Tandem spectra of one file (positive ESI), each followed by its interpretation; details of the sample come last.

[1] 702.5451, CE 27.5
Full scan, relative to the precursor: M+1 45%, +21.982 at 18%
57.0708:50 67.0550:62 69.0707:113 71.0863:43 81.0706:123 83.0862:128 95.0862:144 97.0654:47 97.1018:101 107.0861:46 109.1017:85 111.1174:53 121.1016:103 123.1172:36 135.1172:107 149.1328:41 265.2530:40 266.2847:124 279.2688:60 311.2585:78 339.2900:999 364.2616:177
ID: The ion is C39H77NO7P+. Likely class: Glycerophospholipids. It comes off at 12.3 min.
Annotated peaks: 57.0708 = C4H9+; 67.0550 = C5H7+; 69.0707 = C5H9+; 71.0863 = C5H11+; 81.0706 = C6H9+; 83.0862 = C6H11+; 95.0862 = C7H11+; 97.0654 = C6H9O+; 97.1018 = C7H13+; 107.0861 = C8H11+; 109.1017 = C8H13+; 111.1174 = C8H15+; 121.1016 = C9H13+; 135.1172 = C10H15+; 149.1328 = C11H17+; 266.2847 = C18H36N+; 279.2688 = C19H35O+; 311.2585 = C19H35O3+; 339.2900 = C21H39O3+; 364.2616 = C18H39NO4P+

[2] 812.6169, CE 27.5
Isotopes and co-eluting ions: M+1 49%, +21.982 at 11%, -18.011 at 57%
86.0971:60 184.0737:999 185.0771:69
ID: phosphatidylcholine; PC 38:3; C46H86NO8P; [M+H]+. It comes off at 12.5 min.
Annotated peaks: 86.0971 = C5H12N+; 184.0737 = C5H15NO4P+

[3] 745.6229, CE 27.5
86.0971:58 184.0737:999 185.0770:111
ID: [M+H]+ of SM 37:1;O2, C42H85N2O6P. It comes off at 12.1 min.
Annotated peaks: 86.0971 = C5H12N+; 184.0737 = C5H15NO4P+

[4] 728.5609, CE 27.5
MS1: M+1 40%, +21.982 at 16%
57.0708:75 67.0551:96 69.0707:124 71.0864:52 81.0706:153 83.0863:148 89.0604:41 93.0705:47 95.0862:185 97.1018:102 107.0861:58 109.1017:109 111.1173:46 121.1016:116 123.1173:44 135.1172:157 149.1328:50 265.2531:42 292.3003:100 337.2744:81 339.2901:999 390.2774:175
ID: The ion is C41H79NO7P+. Likely class: Glycerophospholipids. It comes off at 12.2 min.
Annotated peaks: 57.0708 = C4H9+; 67.0551 = C5H7+; 69.0707 = C5H9+; 71.0864 = C5H11+; 81.0706 = C6H9+; 83.0863 = C6H11+; 93.0705 = C7H9+; 95.0862 = C7H11+; 97.1018 = C7H13+; 107.0861 = C8H11+; 109.1017 = C8H13+; 111.1173 = C8H15+; 121.1016 = C9H13+; 123.1173 = C9H15+; 135.1172 = C10H15+; 149.1328 = C11H17+; 265.2531 = C18H33O+; 292.3003 = C20H38N+; 337.2744 = C21H37O3+; 339.2901 = C21H39O3+; 390.2774 = C20H41NO4P+

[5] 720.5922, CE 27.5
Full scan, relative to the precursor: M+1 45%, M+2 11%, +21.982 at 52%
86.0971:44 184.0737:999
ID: [M+H]+ of PC O-32:0, C40H82NO7P (rule-based lipid annotation). It comes off at 12.4 min.
Annotated peaks: 86.0971 = C5H12N+; 184.0737 = C5H15NO4P+

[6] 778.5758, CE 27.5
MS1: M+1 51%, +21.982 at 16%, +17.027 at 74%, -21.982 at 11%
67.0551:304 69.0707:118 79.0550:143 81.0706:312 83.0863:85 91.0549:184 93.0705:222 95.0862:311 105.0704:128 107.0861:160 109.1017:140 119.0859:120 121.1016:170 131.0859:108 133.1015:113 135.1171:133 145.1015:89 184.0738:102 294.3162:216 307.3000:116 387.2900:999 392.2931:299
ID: Likely formula C45H80NO7P ([M+H]+, ion C45H81NO7P+). Likely class: Glycerophospholipids. It comes off at 12.2 min.
Annotated peaks: 67.0551 = C5H7+; 69.0707 = C5H9+; 79.0550 = C6H7+; 81.0706 = C6H9+; 83.0863 = C6H11+; 91.0549 = C7H7+; 93.0705 = C7H9+; 95.0862 = C7H11+; 105.0704 = C8H9+; 107.0861 = C8H11+; 109.1017 = C8H13+; 119.0859 = C9H11+; 121.1016 = C9H13+; 131.0859 = C10H11+; 133.1015 = C10H13+; 135.1171 = C10H15+; 145.1015 = C11H13+; 184.0738 = C5H15NO4P+; 294.3162 = C20H40N+; 307.3000 = C21H39O+; 387.2900 = C25H39O3+; 392.2931 = C20H43NO4P+

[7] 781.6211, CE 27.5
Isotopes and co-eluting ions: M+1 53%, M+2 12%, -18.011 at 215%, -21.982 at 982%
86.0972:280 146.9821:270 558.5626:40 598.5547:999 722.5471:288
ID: Likely formula C43H87N2O6P ([M+Na]+, ion C43H87N2NaO6P+). Likely class: Sphingolipids. It comes off at 12.9 min.
Annotated peaks: 86.0972 = C5H12N+; 146.9821 = C2H5NaO4P+; 598.5547 = C38H73NNaO2+; 722.5471 = C40H78NNaO6P+

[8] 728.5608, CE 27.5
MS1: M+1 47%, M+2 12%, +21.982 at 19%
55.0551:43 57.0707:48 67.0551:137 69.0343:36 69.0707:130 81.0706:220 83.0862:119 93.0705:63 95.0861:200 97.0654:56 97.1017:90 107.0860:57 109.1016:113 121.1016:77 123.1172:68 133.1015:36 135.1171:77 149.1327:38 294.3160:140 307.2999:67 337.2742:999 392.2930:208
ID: The ion is C41H79NO7P+. Likely class: Glycerophospholipids. It comes off at 12.5 min.
Annotated peaks: 55.0551 = C4H7+; 57.0707 = C4H9+; 67.0551 = C5H7+; 69.0707 = C5H9+; 81.0706 = C6H9+; 83.0862 = C6H11+; 93.0705 = C7H9+; 95.0861 = C7H11+; 97.0654 = C6H9O+; 97.1017 = C7H13+; 107.0860 = C8H11+; 109.1016 = C8H13+; 121.1016 = C9H13+; 123.1172 = C9H15+; 135.1171 = C10H15+; 294.3160 = C20H40N+; 307.2999 = C21H39O+; 337.2742 = C21H37O3+; 392.2930 = C20H43NO4P+

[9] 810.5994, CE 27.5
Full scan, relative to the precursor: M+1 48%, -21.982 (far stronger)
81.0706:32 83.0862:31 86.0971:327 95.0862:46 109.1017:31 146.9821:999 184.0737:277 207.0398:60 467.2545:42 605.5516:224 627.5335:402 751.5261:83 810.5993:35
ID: [M+Na]+ of PC 36:1, C44H86NO8P. This ion alone may not settle the call. It comes off at 12.8 min.
Annotated peaks: 86.0971 = C5H12N+; 95.0862 = C7H11+; 146.9821 = C2H5NaO4P+; 207.0398 = C5H13NaO5P+; 467.2545 = C23H41NaO6P+; 627.5335 = C39H72NaO4+; 751.5261 = C41H77NaO8P+; 810.5993 = precursor

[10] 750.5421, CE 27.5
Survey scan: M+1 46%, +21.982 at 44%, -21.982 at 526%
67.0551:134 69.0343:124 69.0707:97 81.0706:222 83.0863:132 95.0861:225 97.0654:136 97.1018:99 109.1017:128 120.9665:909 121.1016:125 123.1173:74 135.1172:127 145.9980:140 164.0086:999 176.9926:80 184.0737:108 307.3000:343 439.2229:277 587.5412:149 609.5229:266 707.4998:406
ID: The ion is C41H78NNaO7P+. Likely class: Glycerophospholipids. It comes off at 12.5 min.
Annotated peaks: 67.0551 = C5H7+; 69.0343 = C4H5O+; 69.0707 = C5H9+; 81.0706 = C6H9+; 83.0863 = C6H11+; 95.0861 = C7H11+; 97.0654 = C6H9O+; 97.1018 = C7H13+; 109.1017 = C8H13+; 121.1016 = C9H13+; 123.1173 = C9H15+; 135.1172 = C10H15+; 145.9980 = C2H6NNaO3P+; 164.0086 = C2H8NNaO4P+; 176.9926 = C3H7NaO5P+; 307.3000 = C21H39O+; 439.2229 = C21H37NaO6P+; 609.5229 = C39H70NaO3+; 707.4998 = C39H73NaO7P+

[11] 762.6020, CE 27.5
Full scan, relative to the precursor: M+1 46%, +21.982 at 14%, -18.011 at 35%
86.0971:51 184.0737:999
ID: Fragments are those of a phosphatidylcholine. Mass fits PC 34:0, C42H84NO8P, as [M+H]+. It comes off at 12.9 min.
Annotated peaks: 86.0971 = C5H12N+; 184.0737 = C5H15NO4P+

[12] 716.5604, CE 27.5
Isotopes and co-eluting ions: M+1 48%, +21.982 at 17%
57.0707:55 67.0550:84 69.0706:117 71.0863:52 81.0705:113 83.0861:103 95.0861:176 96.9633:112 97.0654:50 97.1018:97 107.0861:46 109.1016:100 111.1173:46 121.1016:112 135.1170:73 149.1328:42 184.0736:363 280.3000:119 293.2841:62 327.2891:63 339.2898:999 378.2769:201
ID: The ion is C40H79NO7P+. Likely class: Glycerophospholipids. It comes off at 12.6 min.
Annotated peaks: 57.0707 = C4H9+; 67.0550 = C5H7+; 69.0706 = C5H9+; 71.0863 = C5H11+; 81.0705 = C6H9+; 83.0861 = C6H11+; 95.0861 = C7H11+; 97.0654 = C6H9O+; 97.1018 = C7H13+; 107.0861 = C8H11+; 109.1016 = C8H13+; 111.1173 = C8H15+; 121.1016 = C9H13+; 135.1170 = C10H15+; 149.1328 = C11H17+; 184.0736 = C5H15NO4P+; 339.2898 = C21H39O3+; 378.2769 = C23H38O4+•

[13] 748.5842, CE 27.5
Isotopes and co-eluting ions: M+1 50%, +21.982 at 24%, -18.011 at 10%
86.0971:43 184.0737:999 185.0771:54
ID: PC 33:0, C41H82NO8P, [M+H]+; phosphatidylcholine by its class-specific fragments. It comes off at 12.0 min.
Annotated peaks: 86.0971 = C5H12N+; 184.0737 = C5H15NO4P+

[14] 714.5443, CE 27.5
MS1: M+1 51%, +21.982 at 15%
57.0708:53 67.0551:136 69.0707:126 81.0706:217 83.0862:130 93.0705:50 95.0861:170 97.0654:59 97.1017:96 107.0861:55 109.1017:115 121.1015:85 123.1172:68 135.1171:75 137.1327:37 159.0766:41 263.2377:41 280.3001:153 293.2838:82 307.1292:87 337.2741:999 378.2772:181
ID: The ion is C40H77NO7P+. Likely class: Glycerophospholipids. It comes off at 11.8 min.
Annotated peaks: 57.0708 = C4H9+; 67.0551 = C5H7+; 69.0707 = C5H9+; 81.0706 = C6H9+; 83.0862 = C6H11+; 93.0705 = C7H9+; 95.0861 = C7H11+; 97.0654 = C6H9O+; 97.1017 = C7H13+; 107.0861 = C8H11+; 109.1017 = C8H13+; 121.1015 = C9H13+; 123.1172 = C9H15+; 135.1171 = C10H15+; 263.2377 = C18H31O+; 280.3001 = C19H38N+; 337.2741 = C21H37O3+; 378.2772 = C19H41NO4P+

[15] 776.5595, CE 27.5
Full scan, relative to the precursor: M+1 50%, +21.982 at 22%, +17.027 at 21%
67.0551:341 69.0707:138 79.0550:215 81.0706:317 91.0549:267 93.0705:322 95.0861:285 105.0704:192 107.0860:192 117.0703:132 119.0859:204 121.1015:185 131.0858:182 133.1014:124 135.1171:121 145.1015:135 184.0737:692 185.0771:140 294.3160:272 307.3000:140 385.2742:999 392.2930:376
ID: The ion is C45H79NO7P+. Likely class: Glycerophospholipids. It comes off at 11.8 min.
Annotated peaks: 67.0551 = C5H7+; 69.0707 = C5H9+; 79.0550 = C6H7+; 81.0706 = C6H9+; 91.0549 = C7H7+; 93.0705 = C7H9+; 95.0861 = C7H11+; 105.0704 = C8H9+; 107.0860 = C8H11+; 117.0703 = C9H9+; 119.0859 = C9H11+; 121.1015 = C9H13+; 131.0858 = C10H11+; 133.1014 = C10H13+; 135.1171 = C10H15+; 145.1015 = C11H13+; 184.0737 = C5H15NO4P+; 294.3160 = C20H40N+; 307.3000 = C21H39O+; 392.2930 = C20H43NO4P+

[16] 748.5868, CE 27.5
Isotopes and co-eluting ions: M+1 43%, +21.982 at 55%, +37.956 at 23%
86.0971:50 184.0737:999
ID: Likely formula C41H82NO8P ([M+H]+, ion C41H83NO8P+). Likely class: Glycerophospholipids. It comes off at 11.6 min.
Annotated peaks: 86.0971 = C5H12N+; 184.0737 = C5H15NO4P+

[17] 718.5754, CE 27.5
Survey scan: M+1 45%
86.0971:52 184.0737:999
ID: Likely formula C40H80NO7P ([M+H]+, ion C40H81NO7P+). Likely class: Glycerophospholipids. It comes off at 12.1 min.
Annotated peaks: 86.0971 = C5H12N+; 184.0737 = C5H15NO4P+

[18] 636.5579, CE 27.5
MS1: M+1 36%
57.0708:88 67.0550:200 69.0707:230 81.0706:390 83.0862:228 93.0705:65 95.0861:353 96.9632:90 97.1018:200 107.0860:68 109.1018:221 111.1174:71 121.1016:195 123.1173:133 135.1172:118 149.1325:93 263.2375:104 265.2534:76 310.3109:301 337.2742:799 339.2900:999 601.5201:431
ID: The ion is C39H74NO5+. Likely class: Glycerolipids. It comes off at 12.4 min.
Annotated peaks: 57.0708 = C4H9+; 67.0550 = C5H7+; 69.0707 = C5H9+; 81.0706 = C6H9+; 83.0862 = C6H11+; 93.0705 = C7H9+; 95.0861 = C7H11+; 97.1018 = C7H13+; 107.0860 = C8H11+; 109.1018 = C8H13+; 111.1174 = C8H15+; 121.1016 = C9H13+; 123.1173 = C9H15+; 135.1172 = C10H15+; 149.1325 = C11H17+; 263.2375 = C18H31O+; 265.2534 = C18H33O+; 310.3109 = C20H40NO+; 337.2742 = C21H37O3+; 339.2900 = C21H39O3+; 601.5201 = C39H69O4+

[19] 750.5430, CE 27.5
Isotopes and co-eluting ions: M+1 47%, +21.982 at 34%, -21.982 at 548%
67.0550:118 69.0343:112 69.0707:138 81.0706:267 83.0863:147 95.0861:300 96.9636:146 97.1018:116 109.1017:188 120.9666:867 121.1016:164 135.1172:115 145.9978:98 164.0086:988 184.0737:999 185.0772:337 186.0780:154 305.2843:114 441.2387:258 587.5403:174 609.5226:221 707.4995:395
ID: The ion is C41H78NNaO7P+. Likely class: Glycerophospholipids. It comes off at 12.1 min.
Annotated peaks: 67.0550 = C5H7+; 69.0343 = C4H5O+; 69.0707 = C5H9+; 81.0706 = C6H9+; 83.0863 = C6H11+; 95.0861 = C7H11+; 97.1018 = C7H13+; 109.1017 = C8H13+; 121.1016 = C9H13+; 135.1172 = C10H15+; 145.9978 = C2H6NNaO3P+; 164.0086 = C2H8NNaO4P+; 305.2843 = C21H37O+; 441.2387 = C21H39NaO6P+; 609.5226 = C39H70NaO3+; 707.4995 = C39H73NaO7P+

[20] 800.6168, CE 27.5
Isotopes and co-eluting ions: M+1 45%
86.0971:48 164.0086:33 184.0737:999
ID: The ion is C45H87NO8P+. Likely class: Glycerophospholipids. It comes off at 12.2 min.
Annotated peaks: 86.0971 = C5H12N+; 184.0737 = C5H15NO4P+

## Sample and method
Source: Homo sapiens
MS platform: Thermo Q Exactive Orbitrap
Preparation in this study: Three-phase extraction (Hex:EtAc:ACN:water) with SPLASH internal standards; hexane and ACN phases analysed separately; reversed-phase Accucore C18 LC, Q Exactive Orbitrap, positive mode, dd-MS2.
This injection: clinical group: healthy; material: adipose tissue; extract: acetonitrile phase (polar lipids); extraction phase: ACN; chromatography: Reversed phase; Thermo Accucore C18 (150 x 2.1mm,2.6um)
Study: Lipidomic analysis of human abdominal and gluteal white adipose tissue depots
